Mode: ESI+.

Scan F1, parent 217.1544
86.097 → 999 C5H12N+
87.044 → 20
103.123 → 105 C5H15N2+
114.055 → 24
115.039 → 26
181.133 → 51 C10H17N2O+ (loss of 2 H2O)
182.118 → 128 C10H16NO2+ (loss of H2O + NH3)
199.144 → 63 C10H19N2O2+ (loss of H2O)
200.128 → 52 C10H18NO3+ (loss of NH3)
217.155 → 412 precursor
Call: C10H21N2O3+; most likely C10H20N2O3 as [M+H]+. No structure assigned. Eluted at 129 s.
Ranked candidates for C10H20N2O3 [M+H]+: 5-(5-aminopentylamino)-5-oxopentanoic acid, NCCCCCNC(=O)CCCC(=O)O (in silico), p=0.19; not listed, p=0.81

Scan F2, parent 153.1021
56.050 → 98 C3H6N+ (loss of C5H7NO)
69.071 → 25
70.066 → 999 C4H8N+ (loss of C4H5NO)
70.942 → 29
82.934 → 95
84.045 → 110 C4H6NO+ (loss of C4H7N)
93.070 → 43 C7H9+ (loss of CH4N2O)
95.086 → 58 C7H11+ (loss of CH2N2O)
97.065 → 120 C6H9O+ (loss of C2H4N2)
107.086 → 60
109.101 → 82
110.097 → 44 C7H12N+ (loss of HNCO)
111.081 → 22
111.968 → 65
118.955 → 50
125.071 → 87 C6H9N2O+ (loss of C2H4)
135.117 → 68
141.971 → 65
147.957 → 42
153.102 → 588 precursor
Call: The ion is C8H13N2O+. Eluted at 131 s.

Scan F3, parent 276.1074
84.045 → 330 C4H6NO+
85.029 → 27
86.097 → 240 C5H12N+
88.040 → 142 C3H6NO2+
96.045 → 43 C5H6NO+
97.029 → 74 C5H5O2+
98.061 → 67 C5H8NO+
98.097 → 28
108.045 → 34
125.071 → 43
126.055 → 701 C6H8NO2+
127.039 → 82 C6H7O3+
128.107 → 31
132.102 → 145 C6H14NO2+
136.062 → 48
138.055 → 999 C7H8NO2+
143.057 → 66
144.065 → 230 C6H10NO3+
144.102 → 57 C7H14NO2+
161.069 → 38
164.107 → 28
168.065 → 118 C8H10NO3+
173.985 → 98
186.077 → 40
197.985 → 55
208.885 → 26
210.113 → 49
210.993 → 25
212.128 → 116
212.809 → 24
215.995 → 50
226.893 → 28
230.139 → 471
239.995 → 44
248.149 → 61
258.133 → 324
Call: The ion is C11H18NO7+. Eluted at 139 s.
Ranked candidates: CC(O)=NC1C2OCC(O2)C(O)C1OC(C)C(=O)O as [M+H]+, p=0.18; N-Acetylmuramic Acid, CC(=O)NC1C(O)OC(CO)C(O)C1OC(C)C(=O)O as [M+H-H2O]+, p=0.16; not listed, p=0.66

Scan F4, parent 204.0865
61.029 → 64 C2H5O2+
84.045 → 529 C4H6NO+
96.045 → 30
98.060 → 35
112.112 → 39
126.055 → 999 C6H8NO2+ (loss of C2H6O3)
131.974 → 20
138.055 → 392 C7H8NO2+ (loss of CH6O3)
144.066 → 126 C6H10NO3+ (loss of C2H4O2)
158.118 → 214
168.065 → 60 C8H10NO3+ (loss of 2 H2O)
204.087 → 64 precursor
Call: The ion is C8H14NO5+. Likely class: Organooxygen compounds. Eluted at 137 s.

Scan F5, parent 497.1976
84.045 → 54 C4H6NO+
96.045 → 22
98.061 → 40 C5H8NO+
126.055 → 460 C6H8NO2+
136.063 → 34
138.055 → 999 C7H8NO2+
144.066 → 137 C6H10NO3+
168.065 → 260 C8H10NO3+
186.076 → 262 C8H12NO4+
204.087 → 320 C8H14NO5+ HexNAc oxonium
276.108 → 22 C11H18NO7+ (*C1C(CO)OC(O)C(NC(C)=O)C1OC(C)C(=O)O)
Call: (NAG)(NAM)-None, C19H32N2O13, [M+H]+, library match (level 2). SMILES CC(=O)NC1C(OC2C(CO)OC(O)C(NC(C)=O)C2OC(C)C(=O)O)OC(CO)C(O)C1O. Eluted at 136 s.

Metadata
Organism: Caenorhabditis elegans
Instrument: Q Exactive HF
Study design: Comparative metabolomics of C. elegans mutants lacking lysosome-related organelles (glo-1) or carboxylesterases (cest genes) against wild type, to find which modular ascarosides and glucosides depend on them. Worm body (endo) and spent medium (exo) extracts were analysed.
Material: spent medium (exo-metabolome)
Method: MS2 acquisition: top5
Genotype: wild type (N2)
Study: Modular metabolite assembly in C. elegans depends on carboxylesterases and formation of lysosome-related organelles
